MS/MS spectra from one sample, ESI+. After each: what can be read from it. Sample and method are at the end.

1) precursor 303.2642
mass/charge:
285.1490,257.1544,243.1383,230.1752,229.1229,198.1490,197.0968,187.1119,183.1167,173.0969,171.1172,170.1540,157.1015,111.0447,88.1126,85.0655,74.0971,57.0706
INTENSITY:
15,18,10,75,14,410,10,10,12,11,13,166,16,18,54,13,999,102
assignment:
-,-,-,C12H24NO3+,-,-,-,-,-,-,-,C10H20NO+,-,-,C5H14N+,-,C4H12N+,C4H9+
Call: The ion is C16H35N2O3+. This ion alone may not settle the call. tR 383 s.

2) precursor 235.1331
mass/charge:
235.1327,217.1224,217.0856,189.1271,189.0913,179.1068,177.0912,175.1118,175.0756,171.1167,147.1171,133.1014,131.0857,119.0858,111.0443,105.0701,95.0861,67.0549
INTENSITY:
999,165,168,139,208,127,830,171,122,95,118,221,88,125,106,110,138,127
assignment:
precursor,C14H17O2+,-,C13H17O+,C12H13O2+,C11H15O2+,C11H13O2+,C12H15O+,C11H11O2+,C13H15+,C11H15+,C10H13+,C10H11+,C9H11+,C6H7O2+,C8H9+,C7H11+,C5H7+
Call: The ion is C14H19O3+. tR 385 s.

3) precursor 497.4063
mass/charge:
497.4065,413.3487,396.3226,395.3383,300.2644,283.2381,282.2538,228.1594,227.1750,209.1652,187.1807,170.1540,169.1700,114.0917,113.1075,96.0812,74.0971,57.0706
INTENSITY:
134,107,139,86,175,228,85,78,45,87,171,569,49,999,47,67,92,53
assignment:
precursor,C22H45N4O3+,C22H42N3O3+,C22H43N4O2+,C16H34N3O2+,C16H31N2O2+,-,C12H22NO3+,-,C12H21N2O+,C10H23N2O+,C10H20NO+,C10H21N2+,C6H12NO+,C6H13N2+,C6H10N+,C4H12N+,C4H9+
Call: Ion C27H53N4O4+, likely [M+H]+ of C27H52N4O4; structure open. Likely class: Fatty Acyls. tR 385 s.

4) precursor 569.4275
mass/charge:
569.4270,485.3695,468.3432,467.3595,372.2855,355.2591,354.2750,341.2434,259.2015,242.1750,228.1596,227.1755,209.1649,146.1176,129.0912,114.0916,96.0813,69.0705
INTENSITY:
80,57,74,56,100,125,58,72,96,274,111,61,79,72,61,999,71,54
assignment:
precursor,-,C25H46N3O5+,C25H47N4O4+,-,C19H35N2O4+,C19H36N3O3+,C18H33N2O4+,C13H27N2O3+,C13H24NO3+,C12H22NO3+,C12H23N2O2+,C12H21N2O+,C7H16NO2+,C7H13O2+,C6H12NO+,C6H10N+,C5H9+
Call: Ion C30H57N4O6+, likely [M+H]+ of C30H56N4O6; structure open. Likely class: Fatty Acyls. tR 386 s.
Ranked candidates for C30H56N4O6 [M+H]+: CCCCC(=O)NCCCCCC(=O)NCCCCCC(=O)NCCCCCC(=O)NCCCCCC(=O)OC (in silico) 14%; something else 86%

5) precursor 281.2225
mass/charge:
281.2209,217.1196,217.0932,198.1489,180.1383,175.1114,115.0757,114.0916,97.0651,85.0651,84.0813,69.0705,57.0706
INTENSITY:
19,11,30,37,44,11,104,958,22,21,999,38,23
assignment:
precursor,-,-,-,C11H18NO+,-,C6H11O2+,C6H12NO+,-,-,C5H10N+,-,-
Call: Ion formula probably C16H29N2O2+. tR 391 s.

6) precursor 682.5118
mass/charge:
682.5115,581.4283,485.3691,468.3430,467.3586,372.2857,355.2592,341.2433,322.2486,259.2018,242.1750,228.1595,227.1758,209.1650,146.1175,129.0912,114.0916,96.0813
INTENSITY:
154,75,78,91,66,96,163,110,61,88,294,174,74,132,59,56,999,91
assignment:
precursor,C31H57N4O6+,-,-,-,C19H38N3O4+,-,C16H31N5O3+•,-,C13H27N2O3+,C13H24NO3+,C12H22NO3+,C12H23N2O2+,C12H21N2O+,C7H16NO2+,C7H13O2+,C6H12NO+,C6H10N+
Call: Ion C36H68N5O7+, likely [M+H]+ of C36H67N5O7; structure open. Likely class: Fatty Acyls. tR 393 s.

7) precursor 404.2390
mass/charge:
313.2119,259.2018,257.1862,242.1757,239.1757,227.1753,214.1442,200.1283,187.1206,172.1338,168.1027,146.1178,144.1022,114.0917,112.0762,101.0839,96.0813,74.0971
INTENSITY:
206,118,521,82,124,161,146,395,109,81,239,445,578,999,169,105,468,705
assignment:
-,C13H27N2O3+,C13H25N2O3+,C13H24NO3+,C13H23N2O2+,C12H23N2O2+,C11H20NO3+,C10H18NO3+,-,C9H18NO2+,C9H14NO2+,C7H16NO2+,C7H14NO2+,C6H12NO+,C6H10NO+,-,C6H10N+,C4H12N+
Call: Ion C18H34N3O7+, likely [M+H]+ of C18H33N3O7; structure open. tR 393 s.

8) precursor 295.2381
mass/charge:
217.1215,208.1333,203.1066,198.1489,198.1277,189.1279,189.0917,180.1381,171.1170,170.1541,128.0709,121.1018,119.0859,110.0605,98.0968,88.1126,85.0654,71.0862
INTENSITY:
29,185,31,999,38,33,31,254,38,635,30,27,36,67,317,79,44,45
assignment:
-,C12H18NO2+,-,C11H20NO2+,-,-,-,C11H18NO+,-,C10H20NO+,-,-,-,C6H8NO+,C6H12N+,C5H14N+,C5H9O+,C5H11+
Call: The ion is C17H31N2O2+. tR 405 s.

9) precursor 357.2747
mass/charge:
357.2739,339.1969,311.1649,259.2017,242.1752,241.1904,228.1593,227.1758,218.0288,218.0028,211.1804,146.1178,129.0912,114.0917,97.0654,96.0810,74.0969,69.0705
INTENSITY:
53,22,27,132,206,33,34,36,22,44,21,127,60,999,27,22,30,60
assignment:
precursor,-,-,C13H27N2O3+,C13H24NO3+,-,-,-,-,-,-,C7H16NO2+,C7H13O2+,C6H12NO+,-,-,-,C5H9+
Call: Ion C19H37N2O4+, likely [M+H]+ of C19H36N2O4; structure open. Likely class: Fatty Acyls. tR 419 s.

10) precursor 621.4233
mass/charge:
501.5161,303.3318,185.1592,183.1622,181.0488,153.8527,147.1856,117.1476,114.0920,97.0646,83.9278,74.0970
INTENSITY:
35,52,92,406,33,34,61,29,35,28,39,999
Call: No annotation. tR 426 s.

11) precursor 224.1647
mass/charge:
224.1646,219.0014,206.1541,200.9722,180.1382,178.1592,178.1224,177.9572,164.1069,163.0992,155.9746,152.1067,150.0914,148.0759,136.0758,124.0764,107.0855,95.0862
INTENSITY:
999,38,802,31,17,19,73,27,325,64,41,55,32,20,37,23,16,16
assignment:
precursor,-,C13H20NO+,-,-,-,C11H16NO+,-,C10H14NO+,-,-,C9H14NO+,-,-,C8H10NO+,-,-,-
Call: Ion C13H22NO2+, likely [M+H]+ of C13H21NO2; structure open. tR 436 s.

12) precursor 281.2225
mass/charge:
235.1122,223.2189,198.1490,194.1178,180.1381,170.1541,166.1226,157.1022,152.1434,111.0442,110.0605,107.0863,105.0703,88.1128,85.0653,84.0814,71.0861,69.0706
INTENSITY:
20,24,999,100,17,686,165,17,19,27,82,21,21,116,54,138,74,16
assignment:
-,-,C11H20NO2+,C11H16NO2+,-,C10H20NO+,C10H16NO+,-,-,-,C6H8NO+,-,-,C5H14N+,C5H9O+,C5H10N+,C5H11+,-
Call: The ion is C16H29N2O2+. tR 442 s.

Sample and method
Source given for the study: environmental samples
Mass spectrometer: Q Exactive HF
Preparation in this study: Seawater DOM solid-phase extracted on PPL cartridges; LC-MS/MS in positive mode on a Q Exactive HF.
Method: LC-MS/MS positive mode, Q Exactive HF
Setting: incubation experiment E1
Extract: PPL solid-phase extraction
Material: seawater dissolved organic matter
Dataset: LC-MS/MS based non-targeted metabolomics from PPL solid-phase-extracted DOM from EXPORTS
